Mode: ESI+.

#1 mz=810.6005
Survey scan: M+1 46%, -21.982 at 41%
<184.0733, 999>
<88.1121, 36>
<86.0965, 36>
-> [M+H]+ of PC 38:4, C46H84NO8P (rule-based lipid annotation). Retention time: 23.7 min. Collision energy 27.5.

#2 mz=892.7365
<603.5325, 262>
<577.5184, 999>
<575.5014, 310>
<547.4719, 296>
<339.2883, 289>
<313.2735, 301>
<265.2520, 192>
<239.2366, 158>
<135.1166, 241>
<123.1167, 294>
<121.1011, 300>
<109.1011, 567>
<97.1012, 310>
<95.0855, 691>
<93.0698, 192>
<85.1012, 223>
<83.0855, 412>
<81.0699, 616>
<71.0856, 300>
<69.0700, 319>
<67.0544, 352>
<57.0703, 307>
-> Likely formula C57H94O6 ([M+NH4]+, ion C57H98NO6+). Retention time: 23.6 min. Collision energy 27.5.
Peaks: 603.5325 C39H71O4+; 577.5184 C37H69O4+; 575.5014 C37H67O4+; 547.4719 C35H63O4+; 339.2883 C21H39O3+; 313.2735 C19H37O3+; 265.2520 C18H33O+; 239.2366 C16H31O+; 135.1166 C10H15+; 123.1167 C9H15+; 121.1011 C9H13+; 109.1011 C8H13+; 97.1012 C7H13+; 95.0855 C7H11+; 93.0698 C7H9+; 85.1012 C6H13+; 83.0855 C6H11+; 81.0699 C6H9+; 71.0856 C5H11+; 69.0700 C5H9+; 67.0544 C5H7+; 57.0703 C4H9+

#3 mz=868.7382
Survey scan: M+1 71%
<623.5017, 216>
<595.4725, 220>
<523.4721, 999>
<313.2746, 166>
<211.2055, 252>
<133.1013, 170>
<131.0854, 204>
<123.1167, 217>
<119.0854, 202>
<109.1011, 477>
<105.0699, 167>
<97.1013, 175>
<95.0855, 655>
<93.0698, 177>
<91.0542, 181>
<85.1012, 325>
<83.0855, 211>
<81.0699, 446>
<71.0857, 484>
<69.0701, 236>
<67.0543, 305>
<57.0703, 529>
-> Level 3: TG 52:6 | C55H94O6 | [M+NH4]+. Retention time: 23.7 min. Collision energy 27.5.
Peaks: 623.5017 C41H67O4+; 595.4725 C39H63O4+; 523.4721 C33H63O4+; 313.2746 C19H37O3+; 211.2055 C14H27O+; 133.1013 C10H13+; 131.0854 C10H11+; 123.1167 C9H15+; 119.0854 C9H11+; 109.1011 C8H13+; 105.0699 C8H9+; 97.1013 C7H13+; 95.0855 C7H11+; 93.0698 C7H9+; 91.0542 C7H7+; 85.1012 C6H13+; 83.0855 C6H11+; 81.0699 C6H9+; 71.0857 C5H11+; 69.0701 C5H9+; 67.0543 C5H7+; 57.0703 C4H9+

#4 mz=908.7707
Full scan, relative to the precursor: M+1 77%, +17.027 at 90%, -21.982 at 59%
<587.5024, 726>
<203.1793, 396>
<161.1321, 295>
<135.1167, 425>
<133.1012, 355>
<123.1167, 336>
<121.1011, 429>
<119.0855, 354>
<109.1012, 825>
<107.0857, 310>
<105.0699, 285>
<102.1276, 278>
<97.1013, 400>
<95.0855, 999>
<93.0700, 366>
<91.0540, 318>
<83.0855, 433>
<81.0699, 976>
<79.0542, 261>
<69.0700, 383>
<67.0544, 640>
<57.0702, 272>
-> The ion is C58H102NO6+. Retention time: 23.7 min. Collision energy 27.5.
Peaks: 587.5024 C38H67O4+; 203.1793 C15H23+; 161.1321 C12H17+; 135.1167 C10H15+; 133.1012 C10H13+; 123.1167 C9H15+; 121.1011 C9H13+; 119.0855 C9H11+; 109.1012 C8H13+; 107.0857 C8H11+; 105.0699 C8H9+; 97.1013 C7H13+; 95.0855 C7H11+; 93.0700 C7H9+; 91.0540 C7H7+; 83.0855 C6H11+; 81.0699 C6H9+; 79.0542 C6H7+; 69.0700 C5H9+; 67.0544 C5H7+; 57.0702 C4H9+

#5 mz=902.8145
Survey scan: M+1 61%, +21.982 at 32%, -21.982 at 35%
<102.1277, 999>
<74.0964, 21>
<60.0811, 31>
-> The ion is C57H108NO6+. Retention time: 23.6 min. Collision energy 27.5.

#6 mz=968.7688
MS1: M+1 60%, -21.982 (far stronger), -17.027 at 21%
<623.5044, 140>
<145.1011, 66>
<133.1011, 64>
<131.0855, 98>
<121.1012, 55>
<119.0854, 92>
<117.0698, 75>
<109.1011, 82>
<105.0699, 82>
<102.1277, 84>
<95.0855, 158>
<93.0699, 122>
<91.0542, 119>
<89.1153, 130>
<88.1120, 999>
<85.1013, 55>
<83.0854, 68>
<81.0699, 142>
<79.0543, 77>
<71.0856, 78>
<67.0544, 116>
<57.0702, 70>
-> The ion is C63H102NO6+. Retention time: 23.6 min. Collision energy 27.5.
Peaks: 623.5044 C41H67O4+; 145.1011 C11H13+; 133.1011 C10H13+; 131.0855 C10H11+; 121.1012 C9H13+; 119.0854 C9H11+; 117.0698 C9H9+; 109.1011 C8H13+; 105.0699 C8H9+; 95.0855 C7H11+; 93.0699 C7H9+; 91.0542 C7H7+; 85.1013 C6H13+; 83.0854 C6H11+; 81.0699 C6H9+; 79.0543 C6H7+; 71.0856 C5H11+; 67.0544 C5H7+; 57.0702 C4H9+

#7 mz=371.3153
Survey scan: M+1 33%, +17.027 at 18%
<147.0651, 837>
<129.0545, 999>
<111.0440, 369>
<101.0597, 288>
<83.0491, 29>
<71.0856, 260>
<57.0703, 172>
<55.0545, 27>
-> Putatively Di(2-ethylhexyl) adipate (C22H42O4, [M+H]+): CCCCC(CC)COC(=O)CCCCC(=O)OCC(CC)CCCC. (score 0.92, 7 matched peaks). Retention time: 23.7 min. Collision energy 27.5.
Peaks: 147.0651 C6H11O4+; 129.0545 C6H9O3+; 111.0440 C6H7O2+; 101.0597 C5H9O2+; 71.0856 C5H11+; 57.0703 C4H9+ (*CCCC); 55.0545 C4H7+

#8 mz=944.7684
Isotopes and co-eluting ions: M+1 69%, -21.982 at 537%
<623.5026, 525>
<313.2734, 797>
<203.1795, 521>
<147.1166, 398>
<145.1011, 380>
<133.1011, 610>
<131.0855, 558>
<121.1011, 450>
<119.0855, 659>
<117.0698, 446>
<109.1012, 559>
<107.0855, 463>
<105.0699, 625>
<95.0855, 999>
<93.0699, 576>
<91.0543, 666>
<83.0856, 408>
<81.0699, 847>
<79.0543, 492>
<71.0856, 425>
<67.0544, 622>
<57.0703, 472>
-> Ion formula probably C61H102NO6+. Retention time: 23.7 min. Collision energy 27.5.
Peaks: 623.5026 C41H67O4+; 313.2734 C19H37O3+; 203.1795 C15H23+; 147.1166 C11H15+; 145.1011 C11H13+; 133.1011 C10H13+; 131.0855 C10H11+; 121.1011 C9H13+; 119.0855 C9H11+; 117.0698 C9H9+; 109.1012 C8H13+; 107.0855 C8H11+; 105.0699 C8H9+; 95.0855 C7H11+; 93.0699 C7H9+; 91.0543 C7H7+; 83.0856 C6H11+; 81.0699 C6H9+; 79.0543 C6H7+; 71.0856 C5H11+; 67.0544 C5H7+; 57.0703 C4H9+

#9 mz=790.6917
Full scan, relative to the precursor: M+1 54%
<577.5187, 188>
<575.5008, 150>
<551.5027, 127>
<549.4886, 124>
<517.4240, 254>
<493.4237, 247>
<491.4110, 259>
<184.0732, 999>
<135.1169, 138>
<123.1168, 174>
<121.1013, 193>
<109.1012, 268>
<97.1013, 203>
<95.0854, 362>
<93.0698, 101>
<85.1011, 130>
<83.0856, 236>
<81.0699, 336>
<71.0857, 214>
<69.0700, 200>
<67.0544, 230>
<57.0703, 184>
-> Level 3: TG 46:3 | C49H88O6 | [M+NH4]+. Retention time: 23.6 min. Collision energy 27.5.
Peaks: 577.5187 C37H69O4+; 575.5008 C37H67O4+; 551.5027 C35H67O4+; 549.4886 C35H65O4+; 517.4240 C33H57O4+; 493.4237 C31H57O4+; 491.4110 C31H55O4+; 135.1169 C10H15+; 123.1168 C9H15+; 121.1013 C9H13+; 109.1012 C8H13+; 97.1013 C7H13+; 95.0854 C7H11+; 93.0698 C7H9+; 85.1011 C6H13+; 83.0856 C6H11+; 81.0699 C6H9+; 71.0857 C5H11+; 69.0700 C5H9+; 67.0544 C5H7+; 57.0703 C4H9+

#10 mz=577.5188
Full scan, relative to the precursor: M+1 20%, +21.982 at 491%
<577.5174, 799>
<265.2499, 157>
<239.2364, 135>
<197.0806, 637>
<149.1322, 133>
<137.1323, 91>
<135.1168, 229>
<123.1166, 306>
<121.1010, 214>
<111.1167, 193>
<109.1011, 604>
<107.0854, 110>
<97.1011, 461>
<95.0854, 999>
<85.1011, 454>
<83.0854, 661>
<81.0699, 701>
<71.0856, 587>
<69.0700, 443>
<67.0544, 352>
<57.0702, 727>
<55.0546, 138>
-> The ion is C37H69O4+. Retention time: 23.7 min. Collision energy 27.5.
Peaks: 577.5174 C37H69O4+ (precursor); 239.2364 C16H31O+; 197.0806 C10H13O4+; 149.1322 C11H17+; 137.1323 C10H17+; 135.1168 C10H15+; 123.1166 C9H15+; 121.1010 C9H13+; 111.1167 C8H15+; 109.1011 C8H13+; 107.0854 C8H11+; 97.1011 C7H13+; 95.0854 C7H11+; 85.1011 C6H13+; 83.0854 C6H11+; 81.0699 C6H9+; 71.0856 C5H11+; 69.0700 C5H9+; 67.0544 C5H7+; 57.0702 C4H9+; 55.0546 C4H7+

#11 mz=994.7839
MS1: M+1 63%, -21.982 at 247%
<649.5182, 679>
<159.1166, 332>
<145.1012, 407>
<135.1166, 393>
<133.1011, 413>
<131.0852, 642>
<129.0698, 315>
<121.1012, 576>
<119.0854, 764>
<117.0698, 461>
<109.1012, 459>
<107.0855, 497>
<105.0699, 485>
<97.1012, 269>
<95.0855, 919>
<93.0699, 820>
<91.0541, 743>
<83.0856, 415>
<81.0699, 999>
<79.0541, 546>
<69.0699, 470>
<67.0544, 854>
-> The ion is C65H104NO6+. Retention time: 23.6 min. Collision energy 27.5.
Peaks: 649.5182 C43H69O4+; 159.1166 C12H15+; 145.1012 C11H13+; 135.1166 C10H15+; 133.1011 C10H13+; 131.0852 C10H11+; 129.0698 C10H9+; 121.1012 C9H13+; 119.0854 C9H11+; 117.0698 C9H9+; 109.1012 C8H13+; 107.0855 C8H11+; 105.0699 C8H9+; 97.1012 C7H13+; 95.0855 C7H11+; 93.0699 C7H9+; 91.0541 C7H7+; 83.0856 C6H11+; 81.0699 C6H9+; 79.0541 C6H7+; 69.0699 C5H9+; 67.0544 C5H7+

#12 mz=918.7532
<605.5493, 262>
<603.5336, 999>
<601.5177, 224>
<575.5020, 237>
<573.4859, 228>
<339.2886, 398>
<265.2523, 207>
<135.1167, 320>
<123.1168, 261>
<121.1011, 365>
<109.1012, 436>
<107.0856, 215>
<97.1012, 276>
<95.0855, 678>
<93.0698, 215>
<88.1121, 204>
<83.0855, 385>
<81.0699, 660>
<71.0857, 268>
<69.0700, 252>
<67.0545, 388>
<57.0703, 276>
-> The ion is C59H100NO6+. Retention time: 23.6 min. Collision energy 27.5.
Peaks: 605.5493 C39H73O4+; 603.5336 C39H71O4+; 601.5177 C39H69O4+; 575.5020 C37H67O4+; 573.4859 C37H65O4+; 339.2886 C21H39O3+; 265.2523 C18H33O+; 135.1167 C10H15+; 123.1168 C9H15+; 121.1011 C9H13+; 109.1012 C8H13+; 107.0856 C8H11+; 97.1012 C7H13+; 95.0855 C7H11+; 93.0698 C7H9+; 83.0855 C6H11+; 81.0699 C6H9+; 71.0857 C5H11+; 69.0700 C5H9+; 67.0545 C5H7+; 57.0703 C4H9+

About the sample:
Acquired on: Thermo Q Exactive Orbitrap
Run type: pooled QC
Method: positive mode
Run details: treatment: High Fat Diet; material: Heart; chromatography: Reversed phase; Imtakt Cadenza CD-C18 (150 x 2.1mm, 3um); sample source: Heart
Data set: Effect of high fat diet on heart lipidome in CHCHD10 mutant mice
